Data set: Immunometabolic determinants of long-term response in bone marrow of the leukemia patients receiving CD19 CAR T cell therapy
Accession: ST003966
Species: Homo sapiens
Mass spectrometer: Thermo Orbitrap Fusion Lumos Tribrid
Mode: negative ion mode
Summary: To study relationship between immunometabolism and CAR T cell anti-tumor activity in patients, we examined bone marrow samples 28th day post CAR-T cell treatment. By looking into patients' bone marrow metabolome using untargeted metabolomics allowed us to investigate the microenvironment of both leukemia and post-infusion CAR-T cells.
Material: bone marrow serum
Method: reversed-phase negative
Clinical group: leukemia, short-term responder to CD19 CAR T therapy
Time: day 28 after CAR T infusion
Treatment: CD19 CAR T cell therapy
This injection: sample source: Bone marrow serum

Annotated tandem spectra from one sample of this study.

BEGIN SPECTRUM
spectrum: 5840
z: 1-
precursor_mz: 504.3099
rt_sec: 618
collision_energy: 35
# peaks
281.2382 <100>
280.2353 <76>
279.2318 <63> <C18H31O2->
78.9585 <17> <O3P->
224.0686 <12> <C7H15NO5P->
225.0719 <8>
226.0731 <7>
168.0423 <5> <C4H11NO4P->
END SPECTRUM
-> C25H47NO7P-; most likely C25H48NO7P as [M-H]-. No structure assigned. Confidence 0.95.
Ranked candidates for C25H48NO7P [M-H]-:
CCCCCC=CCC=CCCCCCCCC(=O)OCC(O)COP(=O)(O)OCCN(C)C (in silico): 14%
CCCCCC=CCC=CCCCCCCCC(=O)OC(CO)COP(=O)(O)OCCN(C)C: 6%
something else: 80%

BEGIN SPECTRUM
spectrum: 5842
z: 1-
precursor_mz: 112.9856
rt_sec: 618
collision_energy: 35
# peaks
68.9953 <100> <CF3- loss of CO2>
44.9977 <43>
END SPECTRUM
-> The ion is C2F3O2-. Possibly formed in the source. Confidence 0.98.

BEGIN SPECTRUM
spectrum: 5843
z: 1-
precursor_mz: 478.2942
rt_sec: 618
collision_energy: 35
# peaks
281.2472 <100> <C18H33O2->
196.0371 <14> <C5H11NO5P->
478.2925 <8> <precursor>
78.9586 <7> <O3P->
282.2507 <6>
253.2163 <5> <C16H29O2->
140.0111 <5> <C2H7NO4P->
214.0476 <3>
END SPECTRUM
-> Level 3: LPE 18:1 | C23H46NO7P | [M-H]-.

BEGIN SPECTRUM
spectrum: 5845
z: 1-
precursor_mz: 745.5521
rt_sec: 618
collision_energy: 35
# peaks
78.9586 <100> <O3P->
168.0423 <98> <C4H11NO4P->
685.5273 <43>
281.2471 <37> <C18H33O2->
282.2505 <25>
255.2319 <16> <C16H31O2->
256.2352 <11>
745.5541 <4> <precursor>
280.2344 <4>
279.2318 <3>
END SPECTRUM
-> SM 34:2;O2, C39H77N2O6P, [M+HCOO]-; sphingomyelin by its class-specific fragments. Only the total of carbons and double bonds is known.

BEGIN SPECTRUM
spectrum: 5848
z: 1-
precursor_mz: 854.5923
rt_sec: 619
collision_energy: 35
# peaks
303.2324 <100>
283.2633 <73> <C18H35O2->
305.2480 <29>
794.5688 <25>
281.2477 <16> <C18H33O2->
331.2637 <12>
168.0426 <10> <C4H11NO4P->
78.9588 <9> <O3P->
259.2423 <7> <C19H31->
255.2322 <7> <C16H31O2->
224.0687 <6> <C7H15NO5P->
279.2318 <4> <C18H31O2->
508.3395 <4>
END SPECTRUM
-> phosphatidylcholine; PC 18:0_20:4; C46H84NO8P; [M+HCOO]-.

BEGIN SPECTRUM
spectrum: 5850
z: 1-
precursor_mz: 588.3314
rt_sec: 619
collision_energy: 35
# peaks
303.2323 <100> <C20H31O2->
224.0685 <21> <C7H15NO5P->
528.3092 <21>
78.9586 <9> <O3P->
259.2425 <8> <C19H31->
242.0790 <6> <C7H17NO6P->
152.9953 <6> <C3H6O5P->
168.0424 <5> <C4H11NO4P->
205.1949 <3>
END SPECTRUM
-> Level 3: LPC 20:4 | C28H50NO7P | [M+HCOO]-.

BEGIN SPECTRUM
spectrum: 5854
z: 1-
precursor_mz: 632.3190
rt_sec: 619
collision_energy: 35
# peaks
112.9850 <100> <C2H2NaO4->
END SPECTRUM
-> The ion is C28H52NNaO11P-. This ion alone may not settle the call. Confidence 0.96.

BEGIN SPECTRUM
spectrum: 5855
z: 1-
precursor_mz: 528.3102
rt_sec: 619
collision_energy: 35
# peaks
331.2629 <100> <C22H35O2->
196.0371 <28> <C5H11NO5P->
303.2318 <18> <C20H31O2->
78.9585 <18> <O3P->
528.3077 <15> <precursor>
140.0110 <11> <C2H7NO4P->
214.0475 <7> <C5H13NO6P->
241.2162 <6> <C15H29O2->
332.2663 <6>
152.9950 <5> <C3H6O5P->
224.0683 <5> <C7H15NO5P->
242.2196 <5>
243.2222 <5>
287.2732 <5> <C21H35->
END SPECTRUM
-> Level 3: LPE 22:4 | C27H48NO7P | [M-H]-. The chain is known only by its carbons and double bonds. Possibly an in-source product of 5850.

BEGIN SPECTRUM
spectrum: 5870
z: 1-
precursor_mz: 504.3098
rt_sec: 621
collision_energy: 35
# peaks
279.2316 <100> <C18H31O2->
224.0684 <12> <C7H15NO5P->
78.9586 <8> <O3P->
504.3081 <7> <precursor>
280.2350 <4>
168.0424 <4>
END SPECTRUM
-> The ion is C25H47NO7P-. Confidence 1.00.

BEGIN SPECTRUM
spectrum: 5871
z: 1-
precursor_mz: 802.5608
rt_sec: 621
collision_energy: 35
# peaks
281.2470 <100> <C18H33O2->
255.2318 <47> <C16H31O2->
279.2315 <18> <C18H31O2->
744.5503 <17> <C41H79NO8P- loss of C2H2O2>
280.2350 <17>
256.2351 <7>
168.0423 <4> <C4H11NO4P->
78.9585 <3>
END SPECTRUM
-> C43H81NO10P-; most likely C42H80NO8P as [M+HCOO]-. No structure assigned. Confidence 0.93.

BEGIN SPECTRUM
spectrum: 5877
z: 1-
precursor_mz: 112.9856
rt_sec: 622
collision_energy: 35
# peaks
68.9953 <100> <CF3- loss of CO2>
44.9978 <48>
END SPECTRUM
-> The ion is C2F3O2-. Possibly formed in the source. Confidence 0.98.

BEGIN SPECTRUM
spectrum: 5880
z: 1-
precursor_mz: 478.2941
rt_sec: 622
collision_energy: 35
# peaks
283.2536 <100>
281.2472 <61> <C18H33O2->
282.2508 <59>
255.2318 <33> <C16H31O2->
196.0373 <18> <C5H11NO5P->
78.9586 <15> <O3P->
436.3506 <10>
296.9951 <10>
140.0114 <8> <C2H7NO4P->
197.0409 <7>
317.0016 <7>
272.9953 <6>
147.9206 <6>
198.0412 <6>
268.9838 <5>
152.9951 <5> <C3H6O5P->
276.9883 <5>
316.9823 <5>
END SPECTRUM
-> [M-H]- of LPE 18:1, C23H46NO7P (rule-based lipid annotation). Double-bond position and branching are not determined.

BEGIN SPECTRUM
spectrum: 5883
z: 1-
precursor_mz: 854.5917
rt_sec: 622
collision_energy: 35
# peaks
303.2322 <100> <C20H31O2->
283.2632 <67> <C18H35O2->
305.2479 <30> <C20H33O2->
794.5682 <24> <C45H81NO8P- loss of C2H4O2>
281.2476 <14> <C18H33O2->
331.2634 <13> <C22H35O2->
168.0425 <11> <C4H11NO4P->
259.2422 <9> <C19H31->
78.9587 <8> <O3P->
255.2324 <7> <C16H31O2->
224.0685 <5> <C7H15NO5P->
508.3392 <5> <C25H51NO7P->
279.2318 <4>
END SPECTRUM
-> phosphatidylcholine; PC 18:0_20:4; C46H84NO8P; [M+HCOO]-.

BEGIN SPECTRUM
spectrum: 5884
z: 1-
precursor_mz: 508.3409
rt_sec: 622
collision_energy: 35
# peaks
283.2626 <100> <C18H35O2->
224.0682 <12> <C7H15NO5P->
78.9585 <8> <O3P->
508.3387 <6> <precursor>
284.2661 <5>
168.0422 <3>
END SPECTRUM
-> The ion is C25H51NO7P-. Confidence 1.00.

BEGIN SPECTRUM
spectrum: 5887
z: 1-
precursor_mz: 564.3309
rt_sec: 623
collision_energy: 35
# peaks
279.2316 <100> <C18H31O2->
504.3080 <14> <C25H47NO7P- loss of C2H4O2>
224.0684 <11> <C7H15NO5P->
78.9586 <4> <O3P->
END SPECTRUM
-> Lipid: LPC 18:2 (C26H50NO7P, [M+HCOO]-).

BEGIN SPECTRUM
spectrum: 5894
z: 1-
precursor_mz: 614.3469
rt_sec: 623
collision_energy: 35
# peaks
329.2479 <100>
554.3251 <27>
224.0686 <24> <C7H15NO5P->
78.9586 <12> <O3P->
285.2577 <11> <C21H33->
152.9952 <7> <C3H6O5P->
242.0793 <5> <C7H17NO6P->
94.9945 <4>
168.0425 <4>
283.2639 <3>
END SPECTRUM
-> Fragments are those of a lysophosphatidylcholine. Mass fits LPC 22:5, C30H52NO7P, as [M+HCOO]-.

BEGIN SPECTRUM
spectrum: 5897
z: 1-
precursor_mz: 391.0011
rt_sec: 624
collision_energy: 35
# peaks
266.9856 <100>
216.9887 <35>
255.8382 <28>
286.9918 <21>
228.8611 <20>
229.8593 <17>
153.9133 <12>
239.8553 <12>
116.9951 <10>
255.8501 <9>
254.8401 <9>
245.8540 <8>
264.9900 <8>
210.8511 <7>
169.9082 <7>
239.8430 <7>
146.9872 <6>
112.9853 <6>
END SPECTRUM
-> Unassigned.

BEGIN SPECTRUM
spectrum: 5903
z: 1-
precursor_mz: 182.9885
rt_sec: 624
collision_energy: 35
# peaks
68.9953 <100> <CF3->
112.9850 <26> <C2F3O2- loss of CHF3>
116.9952 <6>
92.9042 <4>
END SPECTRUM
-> The ion is C3HF6O2-. Confidence 0.92.

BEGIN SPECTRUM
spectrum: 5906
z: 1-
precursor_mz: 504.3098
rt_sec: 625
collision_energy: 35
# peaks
279.2316 <100> <C18H31O2->
224.0684 <12> <C7H15NO5P->
78.9586 <8> <O3P->
504.3081 <7> <precursor>
280.2350 <4>
168.0423 <3>
END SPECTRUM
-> C25H47NO7P-; most likely C25H48NO7P as [M-H]-. No structure assigned. Confidence 0.99.
Ranked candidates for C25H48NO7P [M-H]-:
CCCCCC=CCC=CCCCCCCCC(=O)OCC(O)COP(=O)(O)OCCN(C)C (in silico): 13%
CCCCCC=CCC=CCCCCCCCC(=O)OC(CO)COP(=O)(O)OCCN(C)C: 13%
something else: 74%

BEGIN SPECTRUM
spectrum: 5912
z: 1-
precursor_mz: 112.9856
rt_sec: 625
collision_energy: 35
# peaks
68.9953 <100> <CF3- loss of CO2>
44.9977 <52>
END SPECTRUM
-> The ion is C2F3O2-. Possibly formed in the source. Confidence 0.98.

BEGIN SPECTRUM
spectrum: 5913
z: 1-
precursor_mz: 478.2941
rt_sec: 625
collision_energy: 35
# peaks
281.2472 <100> <C18H33O2->
196.0372 <14> <C5H11NO5P->
78.9586 <8> <O3P->
478.2923 <7> <precursor>
140.0111 <5> <C2H7NO4P->
282.2507 <5>
253.2163 <4> <C16H29O2->
147.9205 <4>
END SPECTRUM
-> Lipid: LPE 18:1 (C23H46NO7P, [M-H]-).

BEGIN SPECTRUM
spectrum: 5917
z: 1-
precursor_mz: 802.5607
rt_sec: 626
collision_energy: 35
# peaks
281.2470 <100> <C18H33O2->
255.2318 <50> <C16H31O2->
279.2315 <22> <C18H31O2->
280.2349 <19>
744.5502 <19> <C41H79NO8P- loss of C2H2O2>
256.2352 <7>
168.0422 <4> <C4H11NO4P->
224.0685 <4>
78.9585 <4>
END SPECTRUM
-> C43H81NO10P-; most likely C42H80NO8P as [M+HCOO]-. No structure assigned. Confidence 0.93.

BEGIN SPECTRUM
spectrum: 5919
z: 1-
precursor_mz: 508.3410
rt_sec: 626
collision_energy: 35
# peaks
283.2628 <100> <C18H35O2->
224.0684 <11> <C7H15NO5P->
508.3392 <7> <precursor>
78.9586 <7> <O3P->
284.2662 <6>
168.0423 <4>
END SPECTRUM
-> The ion is C25H51NO7P-. Confidence 1.00.

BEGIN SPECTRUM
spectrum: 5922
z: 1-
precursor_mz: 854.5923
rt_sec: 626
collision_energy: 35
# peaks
303.2324 <100>
283.2633 <69> <C18H35O2->
305.2480 <29>
794.5686 <25>
281.2477 <13> <C18H33O2->
331.2636 <10>
168.0426 <9> <C4H11NO4P->
78.9588 <8> <O3P->
259.2423 <8> <C19H31->
255.2324 <6> <C16H31O2->
224.0688 <5> <C7H15NO5P->
508.3399 <4>
END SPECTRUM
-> Level 3: PC 18:0_20:4 | C46H84NO8P | [M+HCOO]-.

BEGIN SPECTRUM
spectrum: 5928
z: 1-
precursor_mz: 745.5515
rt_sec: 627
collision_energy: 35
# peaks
78.9585 <100> <O3P->
168.0423 <98> <C4H11NO4P->
685.5272 <39> <C38H74N2O6P- loss of C2H4O2>
281.2471 <37> <C18H33O2->
282.2506 <29>
255.2318 <18> <C16H31O2->
256.2351 <12>
280.2348 <4>
745.5561 <4>
END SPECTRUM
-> sphingomyelin; SM 34:2;O2; C39H77N2O6P; [M+HCOO]-.

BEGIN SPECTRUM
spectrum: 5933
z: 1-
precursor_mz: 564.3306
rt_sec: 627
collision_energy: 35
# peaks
279.2315 <100> <C18H31O2->
504.3080 <15> <C25H47NO7P- loss of C2H4O2>
224.0684 <11> <C7H15NO5P->
78.9586 <4> <O3P->
END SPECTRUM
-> LPC 18:2, C26H50NO7P, [M+HCOO]-; lysophosphatidylcholine by its class-specific fragments.

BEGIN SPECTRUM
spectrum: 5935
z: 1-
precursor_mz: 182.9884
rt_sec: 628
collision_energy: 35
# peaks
68.9953 <100> <CF3->
112.9850 <27> <C2F3O2- loss of CHF3>
116.9952 <5>
92.9042 <4>
END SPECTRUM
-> The ion is C3HF6O2-. Likely class: Organooxygen compounds. Confidence 0.92.

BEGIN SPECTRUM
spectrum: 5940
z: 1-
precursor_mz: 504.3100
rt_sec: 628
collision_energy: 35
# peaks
279.2315 <100> <C18H31O2->
224.0684 <11> <C7H15NO5P->
78.9586 <8> <O3P->
504.3079 <7> <precursor>
280.2349 <5>
168.0423 <3>
END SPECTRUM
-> C25H47NO7P-; most likely C25H48NO7P as [M-H]-. No structure assigned. Confidence 0.99.
Ranked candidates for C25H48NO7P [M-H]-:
CCCCCC=CCC=CCCCCCCCC(=O)OCC(O)COP(=O)(O)OCCN(C)C (in silico): 13%
CCCCCC=CCC=CCCCCCCCC(=O)OC(CO)COP(=O)(O)OCCN(C)C: 13%
something else: 74%

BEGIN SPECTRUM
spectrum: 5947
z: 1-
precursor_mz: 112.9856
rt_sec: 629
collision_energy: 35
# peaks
68.9953 <100> <CF3- loss of CO2>
44.9977 <50>
END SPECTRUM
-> The ion is C2F3O2-. Possibly formed in the source. Confidence 0.98.
